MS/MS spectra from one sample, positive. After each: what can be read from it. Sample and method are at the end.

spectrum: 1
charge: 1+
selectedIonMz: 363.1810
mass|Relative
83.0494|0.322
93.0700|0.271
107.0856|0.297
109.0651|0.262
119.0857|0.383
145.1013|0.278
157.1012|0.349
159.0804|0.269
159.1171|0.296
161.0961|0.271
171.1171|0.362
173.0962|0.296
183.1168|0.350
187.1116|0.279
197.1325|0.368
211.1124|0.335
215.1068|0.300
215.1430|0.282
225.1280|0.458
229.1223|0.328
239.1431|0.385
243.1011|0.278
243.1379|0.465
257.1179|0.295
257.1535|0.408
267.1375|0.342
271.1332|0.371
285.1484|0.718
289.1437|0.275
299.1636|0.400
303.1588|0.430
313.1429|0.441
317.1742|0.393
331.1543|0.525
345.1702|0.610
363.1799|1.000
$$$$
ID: The ion is C20H27O6+. Confidence 1.00. Retention time: 475 s.
Annotated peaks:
- m/z 83.0494 C5H7O+
- m/z 93.0700 C7H9+
- m/z 107.0856 C8H11+
- m/z 109.0651 C7H9O+
- m/z 119.0857 C9H11+
- m/z 145.1013 C11H13+
- m/z 157.1012 C12H13+
- m/z 159.0804 C11H11O+
- m/z 159.1171 C12H15+
- m/z 161.0961 C11H13O+
- m/z 171.1171 C13H15+
- m/z 173.0962 C12H13O+
- m/z 183.1168 C14H15+
- m/z 187.1116 C13H15O+
- m/z 197.1325 C15H17+
- m/z 211.1124 C15H15O+
- m/z 215.1068 C14H15O2+
- m/z 215.1430 C15H19O+
- m/z 225.1280 C16H17O+
- m/z 229.1223 C15H17O2+
- m/z 239.1431 C17H19O+
- m/z 243.1011 C15H15O3+
- m/z 243.1379 C16H19O2+
- m/z 257.1179 C16H17O3+
- m/z 257.1535 C17H21O2+
- m/z 267.1375 C18H19O2+ (loss of C2H8O4)
- m/z 271.1332 C17H19O3+ (loss of C3H8O3)
- m/z 285.1484 C18H21O3+ (loss of C2H6O3)
- m/z 289.1437 C17H21O4+ (loss of C3H6O2)
- m/z 299.1636 C19H23O3+ (loss of CH2O2 + H2O)
- m/z 303.1588 C18H23O4+ (loss of C2H4O2)
- m/z 313.1429 C19H21O4+ (loss of CH6O2)
- m/z 317.1742 C19H25O4+ (loss of CH2O2)
- m/z 331.1543 C19H23O5+ (loss of CH4O)
- m/z 345.1702 C20H25O5+ (loss of H2O)
- m/z 363.1799 precursor

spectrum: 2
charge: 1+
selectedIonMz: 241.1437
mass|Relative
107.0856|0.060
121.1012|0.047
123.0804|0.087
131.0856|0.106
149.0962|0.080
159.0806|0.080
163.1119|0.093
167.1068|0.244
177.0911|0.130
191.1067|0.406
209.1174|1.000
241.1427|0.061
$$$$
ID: Likely formula C13H20O4 ([M+H]+, ion C13H21O4+). Confidence 0.99. Retention time: 476 s.
Annotated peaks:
- m/z 107.0856 C8H11+
- m/z 121.1012 C9H13+
- m/z 123.0804 C8H11O+
- m/z 131.0856 C10H11+
- m/z 149.0962 C10H13O+ (loss of C3H8O3)
- m/z 159.0806 C11H11O+ (loss of C2H10O3)
- m/z 163.1119 C11H15O+ (loss of C2H6O3)
- m/z 167.1068 C10H15O2+ (loss of C3H6O2)
- m/z 177.0911 C11H13O2+ (loss of C2H8O2)
- m/z 191.1067 C12H15O2+ (loss of CH6O2)
- m/z 209.1174 C12H17O3+ (loss of CH4O)
- m/z 241.1427 precursor

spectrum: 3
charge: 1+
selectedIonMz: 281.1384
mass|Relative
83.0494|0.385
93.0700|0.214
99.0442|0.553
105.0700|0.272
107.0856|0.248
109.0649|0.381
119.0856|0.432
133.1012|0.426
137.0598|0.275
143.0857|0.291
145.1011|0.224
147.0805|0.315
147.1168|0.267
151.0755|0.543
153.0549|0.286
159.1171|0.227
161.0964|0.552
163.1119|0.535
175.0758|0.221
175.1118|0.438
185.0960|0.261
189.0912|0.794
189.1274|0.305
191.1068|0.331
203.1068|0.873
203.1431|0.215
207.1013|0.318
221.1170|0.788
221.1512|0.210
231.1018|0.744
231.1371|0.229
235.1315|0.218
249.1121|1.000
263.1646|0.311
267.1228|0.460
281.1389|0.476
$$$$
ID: The ion is C15H21O5+. Confidence 1.00. Retention time: 478 s.
Annotated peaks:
- m/z 83.0494 C5H7O+
- m/z 93.0700 C7H9+
- m/z 99.0442 C5H7O2+
- m/z 105.0700 C8H9+
- m/z 107.0856 C8H11+
- m/z 109.0649 C7H9O+
- m/z 119.0856 C9H11+
- m/z 133.1012 C10H13+
- m/z 137.0598 C8H9O2+
- m/z 143.0857 C11H11+
- m/z 145.1011 C11H13+
- m/z 147.0805 C10H11O+
- m/z 147.1168 C11H15+
- m/z 151.0755 C9H11O2+
- m/z 153.0549 C8H9O3+
- m/z 159.1171 C12H15+
- m/z 161.0964 C11H13O+
- m/z 163.1119 C11H15O+
- m/z 175.0758 C11H11O2+
- m/z 175.1118 C12H15O+
- m/z 185.0960 C13H13O+ (loss of C2H8O4)
- m/z 189.0912 C12H13O2+ (loss of C3H8O3)
- m/z 189.1274 C13H17O+ (loss of C2H4O4)
- m/z 191.1068 C12H15O2+ (loss of C3H6O3)
- m/z 203.1068 C13H15O2+ (loss of C2H6O3)
- m/z 203.1431 C14H19O+ (loss of CH2O4)
- m/z 207.1013 C12H15O3+ (loss of C3H6O2)
- m/z 221.1170 C13H17O3+ (loss of C2H4O2)
- m/z 231.1018 C14H15O3+ (loss of CH6O2)
- m/z 249.1121 C14H17O4+ (loss of CH4O)
- m/z 267.1228 C14H19O5+ (loss of CH2)
- m/z 281.1389 precursor

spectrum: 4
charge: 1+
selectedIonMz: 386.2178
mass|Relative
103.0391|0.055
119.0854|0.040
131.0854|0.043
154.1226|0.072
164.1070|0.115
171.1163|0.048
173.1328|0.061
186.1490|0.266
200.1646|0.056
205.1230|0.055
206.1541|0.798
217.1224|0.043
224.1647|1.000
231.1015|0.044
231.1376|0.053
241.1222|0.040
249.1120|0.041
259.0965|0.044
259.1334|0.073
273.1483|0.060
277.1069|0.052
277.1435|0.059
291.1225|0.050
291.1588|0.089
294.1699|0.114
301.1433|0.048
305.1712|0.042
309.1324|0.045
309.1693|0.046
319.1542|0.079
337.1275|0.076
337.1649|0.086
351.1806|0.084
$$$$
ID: The ion is C19H32NO7+. Confidence 0.99. Retention time: 478 s.
Annotated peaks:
- m/z 103.0391 C4H7O3+
- m/z 119.0854 C9H11+
- m/z 131.0854 C10H11+
- m/z 154.1226 C9H16NO+
- m/z 164.1070 C10H14NO+
- m/z 171.1163 C13H15+
- m/z 173.1328 C13H17+
- m/z 186.1490 C10H20NO2+
- m/z 200.1646 C11H22NO2+
- m/z 205.1230 C13H17O2+
- m/z 206.1541 C13H20NO+
- m/z 224.1647 C13H22NO2+
- m/z 241.1222 C16H17O2+
- m/z 259.1334 C16H19O3+
- m/z 273.1483 C17H21O3+
- m/z 277.1435 C16H21O4+
- m/z 291.1225 C16H19O5+ (loss of C3H13NO2)
- m/z 291.1588 C17H23O4+ (loss of C2H9NO3)
- m/z 294.1699 C16H24NO4+ (loss of C3H8O3)
- m/z 301.1433 C18H21O4+ (loss of CH11NO3)
- m/z 309.1324 C16H21O6+ (loss of C3H11NO)
- m/z 309.1693 C17H25O5+ (loss of C2H7NO2)
- m/z 319.1542 C18H23O5+ (loss of CH9NO2)
- m/z 337.1649 C18H25O6+ (loss of CH7NO)
- m/z 351.1806 C19H27O6+ (loss of H2O + NH3)

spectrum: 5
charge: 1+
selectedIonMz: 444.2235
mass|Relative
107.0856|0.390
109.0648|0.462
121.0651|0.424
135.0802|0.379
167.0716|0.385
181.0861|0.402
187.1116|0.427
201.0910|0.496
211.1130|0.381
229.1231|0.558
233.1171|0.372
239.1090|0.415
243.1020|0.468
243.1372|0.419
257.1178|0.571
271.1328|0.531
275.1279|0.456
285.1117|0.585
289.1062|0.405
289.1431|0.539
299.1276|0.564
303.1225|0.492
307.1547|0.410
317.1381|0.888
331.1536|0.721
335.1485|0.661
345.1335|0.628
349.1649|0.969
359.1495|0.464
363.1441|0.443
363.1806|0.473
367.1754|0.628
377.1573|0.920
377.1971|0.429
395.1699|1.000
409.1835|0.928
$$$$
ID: Likely formula C21H30O9 ([M+NH4]+, ion C21H34NO9+). Confidence 0.94. Retention time: 478 s.
Annotated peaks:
- m/z 107.0856 C8H11+
- m/z 109.0648 C7H9O+
- m/z 121.0651 C8H9O+
- m/z 135.0802 C9H11O+
- m/z 181.0861 C10H13O3+
- m/z 187.1116 C13H15O+
- m/z 201.0910 C13H13O2+
- m/z 229.1231 C15H17O2+
- m/z 233.1171 C14H17O3+
- m/z 243.1020 C15H15O3+
- m/z 243.1372 C16H19O2+
- m/z 299.1276 C18H19O4+
- m/z 307.1547 C17H23O5+
- m/z 317.1381 C18H21O5+
- m/z 331.1536 C19H23O5+
- m/z 335.1485 C18H23O6+
- m/z 345.1335 C19H21O6+ (loss of C2H13NO3)
- m/z 349.1649 C19H25O6+ (loss of C2H9NO3)
- m/z 359.1495 C20H23O6+ (loss of CH11NO3)
- m/z 363.1441 C19H23O7+ (loss of C2H11NO2)
- m/z 363.1806 C20H27O6+ (loss of CH7NO3)
- m/z 367.1754 C19H27O7+ (loss of C2H7NO2)
- m/z 395.1699 C20H27O8+ (loss of CH7NO)

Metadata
Source given for the study: environmental samples
Mass spectrometer: Q Exactive
Sample: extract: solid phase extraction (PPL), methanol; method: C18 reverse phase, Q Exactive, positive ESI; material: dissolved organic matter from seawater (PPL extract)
Data set: Lab ETNP 2017 and 2018
MassIVE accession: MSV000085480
